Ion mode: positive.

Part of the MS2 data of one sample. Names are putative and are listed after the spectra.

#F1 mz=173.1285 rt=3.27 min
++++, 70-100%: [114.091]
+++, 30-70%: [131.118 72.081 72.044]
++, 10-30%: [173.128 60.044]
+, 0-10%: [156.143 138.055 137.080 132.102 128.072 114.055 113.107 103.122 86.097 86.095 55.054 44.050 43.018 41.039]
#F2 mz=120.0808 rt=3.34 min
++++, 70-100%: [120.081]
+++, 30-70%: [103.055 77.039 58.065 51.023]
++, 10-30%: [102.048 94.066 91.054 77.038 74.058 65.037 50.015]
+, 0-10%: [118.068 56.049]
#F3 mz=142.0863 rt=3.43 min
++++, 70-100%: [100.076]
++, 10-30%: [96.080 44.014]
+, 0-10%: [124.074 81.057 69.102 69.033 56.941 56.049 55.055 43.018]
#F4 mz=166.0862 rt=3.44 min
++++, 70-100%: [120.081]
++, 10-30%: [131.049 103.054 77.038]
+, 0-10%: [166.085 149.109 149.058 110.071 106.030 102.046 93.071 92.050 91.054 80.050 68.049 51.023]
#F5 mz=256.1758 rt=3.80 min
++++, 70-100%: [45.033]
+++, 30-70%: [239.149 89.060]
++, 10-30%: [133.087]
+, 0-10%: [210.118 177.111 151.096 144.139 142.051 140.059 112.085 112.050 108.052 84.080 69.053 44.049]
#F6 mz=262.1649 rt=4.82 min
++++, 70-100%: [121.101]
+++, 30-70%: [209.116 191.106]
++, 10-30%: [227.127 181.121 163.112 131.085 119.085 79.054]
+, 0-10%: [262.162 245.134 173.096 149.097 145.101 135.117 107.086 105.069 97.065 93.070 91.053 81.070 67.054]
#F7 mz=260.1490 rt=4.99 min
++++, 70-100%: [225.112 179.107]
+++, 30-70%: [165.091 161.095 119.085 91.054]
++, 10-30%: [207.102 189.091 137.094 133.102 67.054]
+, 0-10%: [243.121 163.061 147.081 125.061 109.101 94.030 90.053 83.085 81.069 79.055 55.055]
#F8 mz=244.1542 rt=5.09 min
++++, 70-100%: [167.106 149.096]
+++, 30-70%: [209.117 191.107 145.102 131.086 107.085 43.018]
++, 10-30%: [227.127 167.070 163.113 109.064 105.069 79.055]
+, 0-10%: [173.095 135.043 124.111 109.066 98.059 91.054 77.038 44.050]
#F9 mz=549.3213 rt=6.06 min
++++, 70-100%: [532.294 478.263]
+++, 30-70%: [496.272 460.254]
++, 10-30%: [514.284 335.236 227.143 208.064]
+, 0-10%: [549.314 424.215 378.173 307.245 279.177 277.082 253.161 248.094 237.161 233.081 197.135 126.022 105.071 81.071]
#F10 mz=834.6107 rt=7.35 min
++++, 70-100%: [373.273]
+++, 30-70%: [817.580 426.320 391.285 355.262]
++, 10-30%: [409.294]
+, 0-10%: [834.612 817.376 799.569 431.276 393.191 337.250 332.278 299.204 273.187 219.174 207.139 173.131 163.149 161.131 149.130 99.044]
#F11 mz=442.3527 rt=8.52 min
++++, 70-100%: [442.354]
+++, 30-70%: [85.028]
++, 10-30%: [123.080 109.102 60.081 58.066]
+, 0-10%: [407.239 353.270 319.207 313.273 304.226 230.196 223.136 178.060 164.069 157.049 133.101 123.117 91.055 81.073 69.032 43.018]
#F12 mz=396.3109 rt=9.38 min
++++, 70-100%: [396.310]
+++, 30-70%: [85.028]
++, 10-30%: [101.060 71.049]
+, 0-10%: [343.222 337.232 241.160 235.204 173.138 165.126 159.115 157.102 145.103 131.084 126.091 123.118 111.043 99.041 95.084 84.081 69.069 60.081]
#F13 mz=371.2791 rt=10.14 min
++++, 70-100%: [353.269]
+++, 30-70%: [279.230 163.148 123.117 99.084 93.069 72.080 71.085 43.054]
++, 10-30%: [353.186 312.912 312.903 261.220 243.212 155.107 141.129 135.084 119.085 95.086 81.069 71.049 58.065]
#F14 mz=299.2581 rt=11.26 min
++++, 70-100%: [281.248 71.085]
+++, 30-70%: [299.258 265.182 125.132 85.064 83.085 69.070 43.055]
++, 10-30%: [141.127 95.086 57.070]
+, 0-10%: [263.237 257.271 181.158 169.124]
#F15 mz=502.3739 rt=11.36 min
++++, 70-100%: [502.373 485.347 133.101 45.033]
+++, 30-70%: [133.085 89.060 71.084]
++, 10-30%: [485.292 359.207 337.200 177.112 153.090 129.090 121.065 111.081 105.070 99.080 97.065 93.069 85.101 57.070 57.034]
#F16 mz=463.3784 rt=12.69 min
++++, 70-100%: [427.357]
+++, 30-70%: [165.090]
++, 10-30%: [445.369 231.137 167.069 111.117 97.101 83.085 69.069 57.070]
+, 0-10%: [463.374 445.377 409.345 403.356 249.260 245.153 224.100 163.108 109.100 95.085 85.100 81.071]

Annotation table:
F1 (173.1285): C8H16N2O2, seen as [M+H]+. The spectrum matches N-(4-acetamidobutyl)acetamide, CC(=O)NCCCCNC(C)=O (MSI level 2).
Annotated peaks: m/z 173.128 C8H17N2O2+ (precursor); m/z 132.102 C6H14NO2+; m/z 131.118 C6H15N2O+; m/z 114.091 C6H12NO+ (piece *CCCCNC(C)=O); m/z 114.055 C5H8NO2+; m/z 113.107 C6H13N2+; m/z 86.097 C5H12N+; m/z 72.081 C4H10N+; m/z 72.044 C3H6NO+; m/z 60.044 C2H6NO+
F2 (120.0808): The ion is C8H10N+.
Annotated peaks: m/z 120.081 C8H10N+ (precursor); m/z 103.055 C8H7+; m/z 94.066 C6H8N+; m/z 91.054 C7H7+; m/z 77.039 C6H5+; m/z 77.038 C6H5+; m/z 56.049 C3H6N+; m/z 51.023 C4H3+; m/z 50.015 C4H2+•
F3 (142.0863): The ion is C7H12NO2+.
Annotated peaks: m/z 100.076 C5H10NO+; m/z 96.080 C6H10N+; m/z 69.033 C4H5O+; m/z 55.055 C4H7+; m/z 44.014 CH2NO+; m/z 43.018 C2H3O+
F4 (166.0862): C9H11NO2, seen as [M+H]+; assigned to Phenylalanine, NC(Cc1ccccc1)C(=O)O. Likely class: Carboxylic acids and derivatives.
Annotated peaks: m/z 166.085 C9H12NO2+ (precursor); m/z 131.049 C9H7O+; m/z 120.081 C8H10N+ phenylalanine immonium; m/z 103.054 C8H7+; m/z 93.071 C7H9+ (piece *Cc1ccccc1); m/z 77.038 C6H5+ phenyl
Ranked candidates for C9H11NO2 [M+H]+: 91% Phenylalanine, NC(Cc1ccccc1)C(=O)O; 9% not listed
F5 (256.1758): Likely formula C10H22O6 ([M+NH4]+, ion C10H26NO6+). Likely class: Organooxygen compounds.
Annotated peaks: m/z 239.149 C10H23O6+; m/z 151.096 C6H15O4+; m/z 133.087 C6H13O3+; m/z 89.060 C4H9O2+; m/z 45.033 C2H5O+
Ranked candidates for C10H22O6 [M+NH4]+: 16% pentaethylene glycol, OCCOCCOCCOCCOCCO; 84% not listed
F6 (262.1649): Likely formula C12H20O5 ([M+NH4]+, ion C12H24NO5+).
Annotated peaks: m/z 227.127 C12H19O4+; m/z 191.106 C12H15O2+; m/z 163.112 C11H15O+; m/z 149.097 C10H13O+; m/z 145.101 C11H13+; m/z 135.117 C10H15+; m/z 131.085 C10H11+; m/z 121.101 C9H13+; m/z 119.085 C9H11+; m/z 107.086 C8H11+; m/z 105.069 C8H9+; m/z 93.070 C7H9+; m/z 91.053 C7H7+; m/z 79.054 C6H7+
F7 (260.1490): Likely formula C12H18O5 ([M+NH4]+, ion C12H22NO5+).
Annotated peaks: m/z 225.112 C12H17O4+; m/z 207.102 C12H15O3+; m/z 189.091 C12H13O2+; m/z 179.107 C11H15O2+; m/z 165.091 C10H13O2+; m/z 163.061 C6H11O5+; m/z 161.095 C11H13O+; m/z 133.102 C10H13+; m/z 119.085 C9H11+; m/z 109.101 C8H13+; m/z 91.054 C7H7+; m/z 83.085 C6H11+; m/z 81.069 C6H9+; m/z 79.055 C6H7+; m/z 67.054 C5H7+; m/z 55.055 C4H7+
F8 (244.1542): The ion is C12H22NO4+.
Annotated peaks: m/z 227.127 C12H19O4+; m/z 209.117 C12H17O3+; m/z 191.107 C12H15O2+; m/z 167.106 C10H15O2+; m/z 167.070 C9H11O3+; m/z 149.096 C10H13O+; m/z 145.102 C11H13+; m/z 131.086 C10H11+; m/z 109.064 C7H9O+; m/z 107.085 C8H11+; m/z 105.069 C8H9+; m/z 91.054 C7H7+; m/z 77.038 C6H5+; m/z 43.018 C2H3O+
F9 (549.3213): Likely formula C26H45NO8S ([M+NH4]+, ion C26H49N2O8S+). Likely class: Steroids and steroid derivatives.
Annotated peaks: m/z 549.314 C26H49N2O8S+ (precursor); m/z 532.294 C26H46NO8S+; m/z 514.284 C26H44NO7S+; m/z 496.272 C26H42NO6S+; m/z 478.263 C26H40NO5S+; m/z 279.177 C17H27OS+; m/z 227.143 C16H19O+; m/z 208.064 C7H14NO4S+; m/z 197.135 C12H21S+; m/z 126.022 C2H8NO3S+
Ranked candidates for C26H45NO8S [M+NH4]+: 6% CC(CCC(=O)NCCS(=O)(=O)O)C1CCC2C3C(O)CC4C(O)C(O)CCC4(C)C3CC(O)C12C; 4% CC(CCC(=O)NCCS(=O)(=O)O)C1CCC2(O)C3C(O)CC4CC(O)CC(O)C4(C)C3CCC12C; 90% not listed
F10 (834.6107): The ion is C48H84NO10+.
Annotated peaks: m/z 834.612 C48H84NO10+ (precursor); m/z 426.320 C24H44NO5+; m/z 391.285 C24H39O4+; m/z 373.273 C24H37O3+; m/z 355.262 C24H35O2+; m/z 99.044 C5H7O2+
F11 (442.3527): acylcarnitine; CAR 18:1;O; C25H47NO5; [M+H]+.
Annotated peaks: m/z 442.354 C25H48NO5+ (precursor); m/z 313.273 C19H37O3+; m/z 157.049 C7H9O4+; m/z 133.101 C10H13+; m/z 123.117 C9H15+; m/z 123.080 C8H11O+; m/z 109.102 C8H13+; m/z 91.055 C7H7+; m/z 85.028 C4H5O2+; m/z 60.081 C3H10N+; m/z 58.066 C3H8N+; m/z 43.018 C2H3O+
F12 (396.3109): The ion is C23H42NO4+.
Annotated peaks: m/z 396.310 C23H42NO4+ (precursor); m/z 157.102 C12H13+; m/z 126.091 C7H12NO+; m/z 111.043 C6H7O2+; m/z 101.060 C5H9O2+; m/z 85.028 C4H5O2+; m/z 84.081 C5H10N+; m/z 71.049 C4H7O+; m/z 69.069 C5H9+; m/z 60.081 C3H10N+
F13 (371.2791): The ion is C21H39O5+.
Annotated peaks: m/z 353.269 C21H37O4+; m/z 243.212 C18H27+; m/z 163.148 C12H19+; m/z 155.107 C9H15O2+; m/z 123.117 C9H15+; m/z 119.085 C9H11+; m/z 95.086 C7H11+; m/z 93.069 C7H9+; m/z 81.069 C6H9+; m/z 71.085 C5H11+; m/z 71.049 C4H7O+; m/z 43.054 C3H7+
F14 (299.2581): Likely formula C18H34O3 ([M+H]+, ion C18H35O3+).
Annotated peaks: m/z 299.258 C18H35O3+ (precursor); m/z 281.248 C18H33O2+; m/z 263.237 C18H31O+; m/z 181.158 C12H21O+; m/z 141.127 C9H17O+; m/z 125.132 C9H17+; m/z 95.086 C7H11+; m/z 83.085 C6H11+; m/z 71.085 C5H11+; m/z 69.070 C5H9+; m/z 57.070 C4H9+; m/z 43.055 C3H7+
Ranked candidates: 22% 10-Oxooctadecanoic acid, CCCCCCCCC(=O)CCCCCCCCC(=O)O as [M+H]+; 9% 9,10-Dihydroxystearic acid, CCCCCCCCC(O)C(O)CCCCCCCC(=O)O as [M+H-H2O]+; 7% 4-Oxooctadecanoic acid, CCCCCCCCCCCCCCC(=O)CCC(=O)O as [M+H]+; 6% 6-keto stearic acid, CCCCCCCCCCCCC(=O)CCCCC(=O)O as [M+H]+; 5% 9-Oxooctadecanoic acid, CCCCCCCCCC(=O)CCCCCCCC(=O)O as [M+H]+; 51% not listed
F15 (502.3739): Ion formula probably C27H52NO7+.
Annotated peaks: m/z 502.373 C27H52NO7+ (precursor); m/z 485.347 C27H49O7+; m/z 359.207 C18H31O7+; m/z 133.101 C10H13+; m/z 129.090 C7H13O2+; m/z 121.065 C8H9O+; m/z 111.081 C7H11O+; m/z 105.070 C8H9+; m/z 99.080 C6H11O+; m/z 97.065 C6H9O+; m/z 93.069 C7H9+; m/z 85.101 C6H13+; m/z 57.070 C4H9+; m/z 57.034 C3H5O+; m/z 45.033 C2H5O+
Ranked candidates for C27H48O7 [M+NH4]+: 32% CCCCCCCCCc1ccc(OCCOCCOCCOCCOCCOCCO)cc1; 9% CCCCCCC(C)(C)c1ccc(OCCOCCOCCOCCOCCOCCO)cc1; 8% CCCCCCCCCc1ccccc1OCCOCCOCCOCCOCCOCCO; 51% not listed
F16 (463.3784): The ion is C29H51O4+.
Annotated peaks: m/z 463.374 C29H51O4+ (precursor); m/z 427.357 C29H47O2+; m/z 231.137 C15H19O2+; m/z 165.090 C10H13O2+; m/z 111.117 C8H15+; m/z 109.100 C8H13+; m/z 97.101 C7H13+; m/z 85.100 C6H13+; m/z 83.085 C6H11+; m/z 69.069 C5H9+; m/z 57.070 C4H9+
